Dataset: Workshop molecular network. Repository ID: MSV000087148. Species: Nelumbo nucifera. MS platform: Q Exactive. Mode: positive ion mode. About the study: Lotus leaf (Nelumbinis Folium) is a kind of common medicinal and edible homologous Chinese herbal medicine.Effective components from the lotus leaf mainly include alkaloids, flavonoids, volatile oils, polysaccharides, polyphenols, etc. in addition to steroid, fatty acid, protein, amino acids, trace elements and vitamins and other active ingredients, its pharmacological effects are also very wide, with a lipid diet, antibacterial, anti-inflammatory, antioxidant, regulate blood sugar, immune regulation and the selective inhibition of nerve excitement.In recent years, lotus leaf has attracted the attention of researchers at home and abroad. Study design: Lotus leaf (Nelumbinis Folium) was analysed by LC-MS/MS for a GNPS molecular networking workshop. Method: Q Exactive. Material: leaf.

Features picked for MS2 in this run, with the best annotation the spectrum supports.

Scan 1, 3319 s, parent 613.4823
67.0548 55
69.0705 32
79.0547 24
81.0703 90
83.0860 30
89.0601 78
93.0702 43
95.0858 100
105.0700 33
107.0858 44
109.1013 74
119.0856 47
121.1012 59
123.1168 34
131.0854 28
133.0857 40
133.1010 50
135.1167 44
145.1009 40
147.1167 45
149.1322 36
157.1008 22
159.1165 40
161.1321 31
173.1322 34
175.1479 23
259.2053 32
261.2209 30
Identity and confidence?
Tentative composition C39H65O5+.
Annotated peaks: m/z 67.0548 C5H7+; m/z 69.0705 C5H9+; m/z 79.0547 C6H7+; m/z 81.0703 C6H9+; m/z 83.0860 C6H11+; m/z 93.0702 C7H9+; m/z 95.0858 C7H11+; m/z 105.0700 C8H9+; m/z 107.0858 C8H11+; m/z 109.1013 C8H13+; m/z 119.0856 C9H11+; m/z 121.1012 C9H13+; m/z 123.1168 C9H15+; m/z 131.0854 C10H11+; m/z 133.1010 C10H13+; m/z 135.1167 C10H15+; m/z 145.1009 C11H13+; m/z 147.1167 C11H15+; m/z 149.1322 C11H17+; m/z 157.1008 C12H13+; m/z 159.1165 C12H15+; m/z 161.1321 C12H17+; m/z 173.1322 C13H17+; m/z 175.1479 C13H19+; m/z 259.2053 C18H27O+; m/z 261.2209 C18H29O+

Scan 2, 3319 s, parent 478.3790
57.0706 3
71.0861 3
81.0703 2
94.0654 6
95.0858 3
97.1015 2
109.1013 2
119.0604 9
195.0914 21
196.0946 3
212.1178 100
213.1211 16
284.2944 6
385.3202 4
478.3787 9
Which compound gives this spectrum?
Ion C31H48N3O+, likely [M+H]+ of C31H47N3O; structure open. Likely class: Benzene and substituted derivatives. Confidence 0.91.
Annotated peaks: m/z 94.0654 C6H8N+; m/z 119.0604 C7H7N2+; m/z 195.0914 C13H11N2+; m/z 212.1178 C13H14N3+; m/z 284.2944 C18H38NO+; m/z 478.3787 C31H48N3O+ (precursor)
Structure candidates for C31H47N3O [M+H]+, most likely first: CCCCCCCCCCCCCCCCCC(=O)NC(=Nc1ccccc1)Nc1ccccc1 (in silico), p=0.20; none of these, p=0.80

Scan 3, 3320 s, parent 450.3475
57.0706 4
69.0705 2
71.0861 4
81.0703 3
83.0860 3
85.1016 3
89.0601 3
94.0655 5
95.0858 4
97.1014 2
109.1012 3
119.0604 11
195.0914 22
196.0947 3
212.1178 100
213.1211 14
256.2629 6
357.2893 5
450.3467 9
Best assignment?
Ion C29H44N3O+, likely [M+H]+ of C29H43N3O; structure open. Confidence 0.93.
Annotated peaks: m/z 57.0706 C4H9+; m/z 94.0655 C6H8N+; m/z 95.0858 C7H11+; m/z 119.0604 C7H7N2+; m/z 195.0914 C13H11N2+; m/z 212.1178 C13H14N3+; m/z 256.2629 C16H34NO+; m/z 450.3467 C29H44N3O+ (precursor)
Structure candidates for C29H43N3O [M+H]+, most likely first: CCCCCCCCCCCCCCCC(=O)NC(=Nc1ccccc1)Nc1ccccc1 (in silico), p=0.22; none of these, p=0.78

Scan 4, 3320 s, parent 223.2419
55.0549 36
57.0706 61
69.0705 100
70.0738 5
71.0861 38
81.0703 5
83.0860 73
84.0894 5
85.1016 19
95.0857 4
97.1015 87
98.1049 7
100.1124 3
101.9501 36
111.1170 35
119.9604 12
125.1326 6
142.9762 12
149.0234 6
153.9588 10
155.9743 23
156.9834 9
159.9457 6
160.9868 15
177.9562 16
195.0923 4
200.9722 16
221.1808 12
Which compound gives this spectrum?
Ion formula C16H31+; adduct and structure open. Confidence 0.99.
Annotated peaks: m/z 55.0549 C4H7+; m/z 57.0706 C4H9+; m/z 69.0705 C5H9+; m/z 71.0861 C5H11+; m/z 81.0703 C6H9+; m/z 83.0860 C6H11+; m/z 85.1016 C6H13+; m/z 95.0857 C7H11+; m/z 97.1015 C7H13+; m/z 111.1170 C8H15+; m/z 125.1326 C9H17+ (loss of C7H14)

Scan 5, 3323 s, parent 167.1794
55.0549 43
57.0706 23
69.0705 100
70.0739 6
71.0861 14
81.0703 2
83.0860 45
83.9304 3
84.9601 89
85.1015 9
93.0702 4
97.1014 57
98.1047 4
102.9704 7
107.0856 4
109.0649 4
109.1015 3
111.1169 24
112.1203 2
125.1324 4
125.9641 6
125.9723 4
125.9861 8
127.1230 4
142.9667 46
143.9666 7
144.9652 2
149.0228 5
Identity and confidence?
Ion formula C12H23+; adduct and structure open. Confidence 0.99.
Annotated peaks: m/z 55.0549 C4H7+; m/z 57.0706 C4H9+; m/z 69.0705 C5H9+ (loss of C7H14); m/z 71.0861 C5H11+ (loss of C7H12); m/z 83.0860 C6H11+ (loss of C6H12); m/z 85.1015 C6H13+ (loss of C6H10); m/z 97.1014 C7H13+ (loss of C5H10); m/z 111.1169 C8H15+ (loss of C4H8)

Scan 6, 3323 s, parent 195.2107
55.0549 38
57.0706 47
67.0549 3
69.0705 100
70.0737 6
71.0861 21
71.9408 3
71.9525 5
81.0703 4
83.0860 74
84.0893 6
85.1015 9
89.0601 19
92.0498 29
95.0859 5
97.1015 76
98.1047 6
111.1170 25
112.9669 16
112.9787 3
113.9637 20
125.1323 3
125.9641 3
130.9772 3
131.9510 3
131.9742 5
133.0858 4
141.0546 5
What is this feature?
Ion formula C14H27+; adduct and structure open. Confidence 0.99.
Annotated peaks: m/z 55.0549 C4H7+; m/z 57.0706 C4H9+; m/z 69.0705 C5H9+; m/z 71.0861 C5H11+; m/z 83.0860 C6H11+; m/z 85.1015 C6H13+; m/z 95.0859 C7H11+; m/z 97.1015 C7H13+ (loss of C7H14); m/z 111.1170 C8H15+ (loss of C6H12)

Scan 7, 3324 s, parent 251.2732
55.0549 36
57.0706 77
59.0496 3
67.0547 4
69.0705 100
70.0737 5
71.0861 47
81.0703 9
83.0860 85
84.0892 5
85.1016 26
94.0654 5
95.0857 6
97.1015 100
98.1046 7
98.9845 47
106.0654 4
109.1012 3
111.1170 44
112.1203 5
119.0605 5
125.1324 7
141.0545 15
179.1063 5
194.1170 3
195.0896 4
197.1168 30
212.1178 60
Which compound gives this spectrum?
Ion formula C18H35+; adduct and structure open. Confidence 0.98.
Annotated peaks: m/z 55.0549 C4H7+; m/z 57.0706 C4H9+; m/z 69.0705 C5H9+; m/z 71.0861 C5H11+; m/z 81.0703 C6H9+; m/z 83.0860 C6H11+; m/z 85.1016 C6H13+; m/z 95.0857 C7H11+; m/z 97.1015 C7H13+; m/z 111.1170 C8H15+; m/z 125.1324 C9H17+

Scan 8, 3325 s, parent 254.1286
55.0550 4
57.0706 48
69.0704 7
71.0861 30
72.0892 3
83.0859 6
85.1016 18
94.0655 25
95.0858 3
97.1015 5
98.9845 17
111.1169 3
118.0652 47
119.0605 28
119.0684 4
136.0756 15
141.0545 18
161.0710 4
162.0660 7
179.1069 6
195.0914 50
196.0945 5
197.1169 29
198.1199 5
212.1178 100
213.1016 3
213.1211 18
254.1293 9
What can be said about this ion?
Ion C15H16N3O+, likely [M+H]+ of C15H15N3O; structure open. Likely class: Benzene and substituted derivatives. Confidence 0.92.
Annotated peaks: m/z 57.0706 C4H9+; m/z 69.0704 C5H9+; m/z 71.0861 C5H11+; m/z 83.0859 C6H11+; m/z 94.0655 C6H8N+; m/z 118.0652 C8H8N+; m/z 119.0605 C7H7N2+; m/z 136.0756 C8H10NO+; m/z 161.0710 C9H9N2O+ (loss of C6H7N); m/z 162.0660 C8H8N3O+ (loss of C7H8); m/z 195.0914 C13H11N2+ (loss of C2H5NO); m/z 212.1178 C13H14N3+ (loss of C2H2O); m/z 254.1293 C15H16N3O+ (precursor)
Structure candidates for C15H15N3O [M+H]+, most likely first: N-(N,N'-diphenylcarbamimidoyl)acetamide, CC(=O)NC(=Nc1ccccc1)Nc1ccccc1, p=0.13; CC(=O)N(C(N)=Nc1ccccc1)c1ccccc1 (in silico), p=0.04; none of these, p=0.83

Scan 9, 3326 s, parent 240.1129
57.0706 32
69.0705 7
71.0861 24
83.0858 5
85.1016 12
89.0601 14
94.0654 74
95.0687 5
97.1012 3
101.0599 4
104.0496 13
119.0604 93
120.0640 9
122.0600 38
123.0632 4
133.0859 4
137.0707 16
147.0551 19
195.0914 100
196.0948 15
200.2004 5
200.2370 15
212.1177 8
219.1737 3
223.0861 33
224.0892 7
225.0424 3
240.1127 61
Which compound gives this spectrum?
Ion formula C14H14N3O+; adduct and structure open. Confidence 0.99.
Annotated peaks: m/z 57.0706 C4H9+; m/z 69.0705 C5H9+; m/z 94.0654 C6H8N+; m/z 104.0496 C7H6N+; m/z 119.0604 C7H7N2+; m/z 122.0600 C7H8NO+; m/z 137.0707 C7H9N2O+; m/z 147.0551 C8H7N2O+ (loss of C6H7N); m/z 195.0914 C13H11N2+ (loss of CH3NO); m/z 212.1177 C13H14N3+ (loss of CO); m/z 223.0861 C14H11N2O+ (loss of NH3); m/z 240.1127 C14H14N3O+ (precursor)

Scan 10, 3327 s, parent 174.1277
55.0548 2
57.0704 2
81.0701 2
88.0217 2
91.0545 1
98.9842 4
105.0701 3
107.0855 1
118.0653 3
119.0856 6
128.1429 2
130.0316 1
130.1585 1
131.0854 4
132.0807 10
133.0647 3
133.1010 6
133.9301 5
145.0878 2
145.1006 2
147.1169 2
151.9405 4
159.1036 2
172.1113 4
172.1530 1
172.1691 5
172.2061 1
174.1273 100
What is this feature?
Ion formula C12H16N+; adduct and structure open. Confidence 0.99.
Annotated peaks: m/z 55.0548 C4H7+; m/z 57.0704 C4H9+; m/z 81.0701 C6H9+ (loss of C6H7N); m/z 91.0545 C7H7+ (loss of C5H9N); m/z 105.0701 C8H9+ (loss of C4H7N); m/z 107.0855 C8H11+ (loss of C4H5N); m/z 118.0653 C8H8N+ (loss of C4H8); m/z 119.0856 C9H11+ (loss of C3H5N); m/z 131.0854 C10H11+ (loss of C2H5N); m/z 132.0807 C9H10N+ (loss of C3H6); m/z 133.1010 C10H13+ (loss of C2H3N); m/z 145.0878 C10H11N+•; m/z 145.1006 C11H13+ (loss of CH3N); m/z 147.1169 C11H15+ (loss of HCN); m/z 159.1036 C11H13N+•; m/z 174.1273 C12H16N+ (precursor)

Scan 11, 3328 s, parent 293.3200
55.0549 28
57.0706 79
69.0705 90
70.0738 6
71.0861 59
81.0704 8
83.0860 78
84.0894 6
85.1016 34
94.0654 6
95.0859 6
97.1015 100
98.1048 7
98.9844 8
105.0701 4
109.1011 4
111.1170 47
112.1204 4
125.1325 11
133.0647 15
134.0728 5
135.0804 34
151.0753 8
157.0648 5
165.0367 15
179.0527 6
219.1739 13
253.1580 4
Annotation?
Ion formula C21H41+; adduct and structure open. Confidence 0.93.
Annotated peaks: m/z 55.0549 C4H7+; m/z 57.0706 C4H9+; m/z 69.0705 C5H9+; m/z 71.0861 C5H11+; m/z 81.0704 C6H9+; m/z 83.0860 C6H11+; m/z 85.1016 C6H13+; m/z 95.0859 C7H11+; m/z 97.1015 C7H13+; m/z 111.1170 C8H15+; m/z 125.1325 C9H17+

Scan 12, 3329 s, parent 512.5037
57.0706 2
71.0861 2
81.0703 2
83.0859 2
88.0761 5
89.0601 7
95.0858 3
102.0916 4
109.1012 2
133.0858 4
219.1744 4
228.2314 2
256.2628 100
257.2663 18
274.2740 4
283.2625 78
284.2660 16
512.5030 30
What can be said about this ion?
Ion formula C32H66NO3+; adduct and structure open. Confidence 0.99.
Annotated peaks: m/z 88.0761 C4H10NO+; m/z 102.0916 C5H12NO+; m/z 219.1744 C15H23O+; m/z 256.2628 C16H34NO+; m/z 274.2740 C16H36NO2+; m/z 283.2625 C18H35O2+; m/z 512.5030 C32H66NO3+ (precursor)

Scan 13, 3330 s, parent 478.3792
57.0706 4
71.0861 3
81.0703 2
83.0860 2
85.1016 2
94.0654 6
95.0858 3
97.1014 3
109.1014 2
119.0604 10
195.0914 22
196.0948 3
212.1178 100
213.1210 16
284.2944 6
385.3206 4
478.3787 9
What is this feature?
Ion C31H48N3O+, likely [M+H]+ of C31H47N3O; structure open. Likely class: Benzene and substituted derivatives. Confidence 0.91.
Annotated peaks: m/z 94.0654 C6H8N+; m/z 119.0604 C7H7N2+; m/z 195.0914 C13H11N2+; m/z 212.1178 C13H14N3+; m/z 284.2944 C18H38NO+; m/z 478.3787 C31H48N3O+ (precursor)
Structure candidates for C31H47N3O [M+H]+, most likely first: CCCCCCCCCCCCCCCCCC(=O)NC(=Nc1ccccc1)Nc1ccccc1 (in silico), p=0.20; none of these, p=0.80

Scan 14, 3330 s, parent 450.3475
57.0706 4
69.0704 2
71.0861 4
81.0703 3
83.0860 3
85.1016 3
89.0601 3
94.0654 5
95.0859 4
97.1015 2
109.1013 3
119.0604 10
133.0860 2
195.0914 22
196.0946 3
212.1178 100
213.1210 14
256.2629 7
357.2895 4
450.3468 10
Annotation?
Ion C29H44N3O+, likely [M+H]+ of C29H43N3O; structure open. Confidence 0.93.
Annotated peaks: m/z 57.0706 C4H9+; m/z 94.0654 C6H8N+; m/z 95.0859 C7H11+; m/z 119.0604 C7H7N2+; m/z 195.0914 C13H11N2+; m/z 212.1178 C13H14N3+; m/z 256.2629 C16H34NO+; m/z 357.2895 C23H37N2O+ (loss of C6H7N); m/z 450.3468 C29H44N3O+ (precursor)
Structure candidates for C29H43N3O [M+H]+, most likely first: CCCCCCCCCCCCCCCC(=O)NC(=Nc1ccccc1)Nc1ccccc1 (in silico), p=0.22; none of these, p=0.78

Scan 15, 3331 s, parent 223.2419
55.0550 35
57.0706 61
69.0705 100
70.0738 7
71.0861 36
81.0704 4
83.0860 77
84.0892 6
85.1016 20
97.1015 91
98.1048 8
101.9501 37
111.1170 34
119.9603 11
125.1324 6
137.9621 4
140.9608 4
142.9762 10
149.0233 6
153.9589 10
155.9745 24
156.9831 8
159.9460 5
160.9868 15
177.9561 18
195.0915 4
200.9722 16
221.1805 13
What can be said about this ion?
Ion formula C16H31+; adduct and structure open. Confidence 0.99.
Annotated peaks: m/z 55.0550 C4H7+; m/z 57.0706 C4H9+; m/z 69.0705 C5H9+; m/z 71.0861 C5H11+; m/z 81.0704 C6H9+; m/z 83.0860 C6H11+; m/z 85.1016 C6H13+; m/z 97.1015 C7H13+; m/z 111.1170 C8H15+; m/z 125.1324 C9H17+ (loss of C7H14)

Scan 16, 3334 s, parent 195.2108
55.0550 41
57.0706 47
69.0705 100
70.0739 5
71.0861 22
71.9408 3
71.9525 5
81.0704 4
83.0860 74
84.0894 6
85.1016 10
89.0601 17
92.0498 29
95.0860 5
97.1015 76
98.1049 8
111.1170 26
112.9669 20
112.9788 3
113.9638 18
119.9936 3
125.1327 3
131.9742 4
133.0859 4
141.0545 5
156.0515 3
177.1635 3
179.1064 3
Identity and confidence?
Ion formula C14H27+; adduct and structure open. Confidence 0.99.
Annotated peaks: m/z 55.0550 C4H7+; m/z 57.0706 C4H9+; m/z 69.0705 C5H9+; m/z 71.0861 C5H11+; m/z 81.0704 C6H9+; m/z 83.0860 C6H11+; m/z 85.1016 C6H13+; m/z 95.0860 C7H11+; m/z 97.1015 C7H13+ (loss of C7H14); m/z 111.1170 C8H15+ (loss of C6H12)

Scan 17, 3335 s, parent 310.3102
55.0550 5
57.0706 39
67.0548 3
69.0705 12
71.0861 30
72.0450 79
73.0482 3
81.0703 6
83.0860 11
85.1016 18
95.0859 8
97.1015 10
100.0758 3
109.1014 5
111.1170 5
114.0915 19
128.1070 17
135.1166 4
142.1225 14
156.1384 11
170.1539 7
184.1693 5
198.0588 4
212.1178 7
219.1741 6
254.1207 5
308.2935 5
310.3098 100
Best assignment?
Ion formula C20H40NO+; adduct and structure open. Confidence 1.00.
Annotated peaks: m/z 55.0550 C4H7+; m/z 57.0706 C4H9+; m/z 69.0705 C5H9+; m/z 71.0861 C5H11+; m/z 72.0450 C3H6NO+; m/z 81.0703 C6H9+; m/z 83.0860 C6H11+; m/z 85.1016 C6H13+; m/z 95.0859 C7H11+; m/z 97.1015 C7H13+; m/z 100.0758 C5H10NO+; m/z 109.1014 C8H13+; m/z 111.1170 C8H15+; m/z 114.0915 C6H12NO+; m/z 128.1070 C7H14NO+; m/z 135.1166 C10H15+; m/z 142.1225 C8H16NO+; m/z 156.1384 C9H18NO+; m/z 170.1539 C10H20NO+; m/z 184.1693 C11H22NO+; m/z 310.3098 C20H40NO+ (precursor)

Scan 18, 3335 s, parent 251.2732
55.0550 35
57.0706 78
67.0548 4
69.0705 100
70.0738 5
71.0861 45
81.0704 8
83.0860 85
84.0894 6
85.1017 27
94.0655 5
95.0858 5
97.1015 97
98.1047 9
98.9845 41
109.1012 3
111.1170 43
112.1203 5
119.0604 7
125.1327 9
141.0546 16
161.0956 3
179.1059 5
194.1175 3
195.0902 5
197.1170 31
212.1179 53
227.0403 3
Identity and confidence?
Ion formula C18H35+; adduct and structure open. Confidence 0.98.
Annotated peaks: m/z 55.0550 C4H7+; m/z 57.0706 C4H9+; m/z 67.0548 C5H7+; m/z 69.0705 C5H9+; m/z 71.0861 C5H11+; m/z 81.0704 C6H9+; m/z 83.0860 C6H11+; m/z 85.1017 C6H13+; m/z 95.0858 C7H11+; m/z 97.1015 C7H13+; m/z 111.1170 C8H15+; m/z 125.1327 C9H17+

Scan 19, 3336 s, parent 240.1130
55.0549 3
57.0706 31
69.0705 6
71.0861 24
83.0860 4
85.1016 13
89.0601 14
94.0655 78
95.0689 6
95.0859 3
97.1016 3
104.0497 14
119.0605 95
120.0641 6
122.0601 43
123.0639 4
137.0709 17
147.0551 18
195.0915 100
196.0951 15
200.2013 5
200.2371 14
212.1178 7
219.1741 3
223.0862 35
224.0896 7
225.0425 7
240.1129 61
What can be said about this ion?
Ion formula C14H14N3O+; adduct and structure open. Confidence 0.99.
Annotated peaks: m/z 57.0706 C4H9+; m/z 69.0705 C5H9+; m/z 94.0655 C6H8N+; m/z 104.0497 C7H6N+; m/z 119.0605 C7H7N2+; m/z 122.0601 C7H8NO+; m/z 137.0709 C7H9N2O+; m/z 147.0551 C8H7N2O+ (loss of C6H7N); m/z 195.0915 C13H11N2+ (loss of CH3NO); m/z 212.1178 C13H14N3+ (loss of CO); m/z 223.0862 C14H11N2O+ (loss of NH3); m/z 240.1129 C14H14N3O+ (precursor)

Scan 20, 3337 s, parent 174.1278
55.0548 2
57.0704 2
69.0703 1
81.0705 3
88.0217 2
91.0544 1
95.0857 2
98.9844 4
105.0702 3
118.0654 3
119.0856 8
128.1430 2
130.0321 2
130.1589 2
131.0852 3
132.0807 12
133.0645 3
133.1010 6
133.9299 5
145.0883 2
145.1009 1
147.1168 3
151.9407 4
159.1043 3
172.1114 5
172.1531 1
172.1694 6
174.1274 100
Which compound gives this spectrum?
Ion formula C12H16N+; adduct and structure open. Confidence 0.99.
Annotated peaks: m/z 55.0548 C4H7+; m/z 57.0704 C4H9+; m/z 69.0703 C5H9+; m/z 81.0705 C6H9+ (loss of C6H7N); m/z 91.0544 C7H7+ (loss of C5H9N); m/z 95.0857 C7H11+ (loss of C5H5N); m/z 105.0702 C8H9+ (loss of C4H7N); m/z 118.0654 C8H8N+ (loss of C4H8); m/z 119.0856 C9H11+ (loss of C3H5N); m/z 131.0852 C10H11+ (loss of C2H5N); m/z 132.0807 C9H10N+ (loss of C3H6); m/z 133.1010 C10H13+ (loss of C2H3N); m/z 145.0883 C10H11N+•; m/z 145.1009 C11H13+ (loss of CH3N); m/z 147.1168 C11H15+ (loss of HCN); m/z 159.1043 C11H13N+•; m/z 174.1274 C12H16N+ (precursor)

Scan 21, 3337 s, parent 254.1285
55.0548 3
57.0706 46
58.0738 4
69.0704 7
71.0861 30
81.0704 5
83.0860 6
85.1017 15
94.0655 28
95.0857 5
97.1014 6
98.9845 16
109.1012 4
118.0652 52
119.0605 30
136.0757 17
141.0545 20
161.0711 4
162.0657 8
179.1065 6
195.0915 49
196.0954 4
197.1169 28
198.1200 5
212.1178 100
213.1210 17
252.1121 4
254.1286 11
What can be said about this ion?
Ion C15H16N3O+, likely [M+H]+ of C15H15N3O; structure open. Likely class: Benzene and substituted derivatives. Confidence 0.92.
Annotated peaks: m/z 57.0706 C4H9+; m/z 69.0704 C5H9+; m/z 71.0861 C5H11+; m/z 81.0704 C6H9+; m/z 83.0860 C6H11+; m/z 94.0655 C6H8N+; m/z 95.0857 C7H11+; m/z 118.0652 C8H8N+; m/z 119.0605 C7H7N2+; m/z 136.0757 C8H10NO+; m/z 162.0657 C8H8N3O+ (loss of C7H8); m/z 195.0915 C13H11N2+ (loss of C2H5NO); m/z 212.1178 C13H14N3+ (loss of C2H2O); m/z 254.1286 C15H16N3O+ (precursor)
Structure candidates for C15H15N3O [M+H]+, most likely first: N-(N,N'-diphenylcarbamimidoyl)acetamide, CC(=O)NC(=Nc1ccccc1)Nc1ccccc1, p=0.14; CC(=O)N(C(N)=Nc1ccccc1)c1ccccc1 (in silico), p=0.04; none of these, p=0.82

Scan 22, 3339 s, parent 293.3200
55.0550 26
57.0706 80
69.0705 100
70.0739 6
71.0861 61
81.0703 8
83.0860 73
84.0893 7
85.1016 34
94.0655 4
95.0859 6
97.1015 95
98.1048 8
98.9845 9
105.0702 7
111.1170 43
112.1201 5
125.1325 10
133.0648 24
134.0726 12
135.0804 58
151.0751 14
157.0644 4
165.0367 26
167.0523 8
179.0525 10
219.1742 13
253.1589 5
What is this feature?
Ion formula C21H41+; adduct and structure open. Confidence 0.93.
Annotated peaks: m/z 55.0550 C4H7+; m/z 57.0706 C4H9+; m/z 69.0705 C5H9+; m/z 71.0861 C5H11+; m/z 81.0703 C6H9+; m/z 83.0860 C6H11+; m/z 85.1016 C6H13+; m/z 95.0859 C7H11+; m/z 97.1015 C7H13+; m/z 111.1170 C8H15+; m/z 125.1325 C9H17+
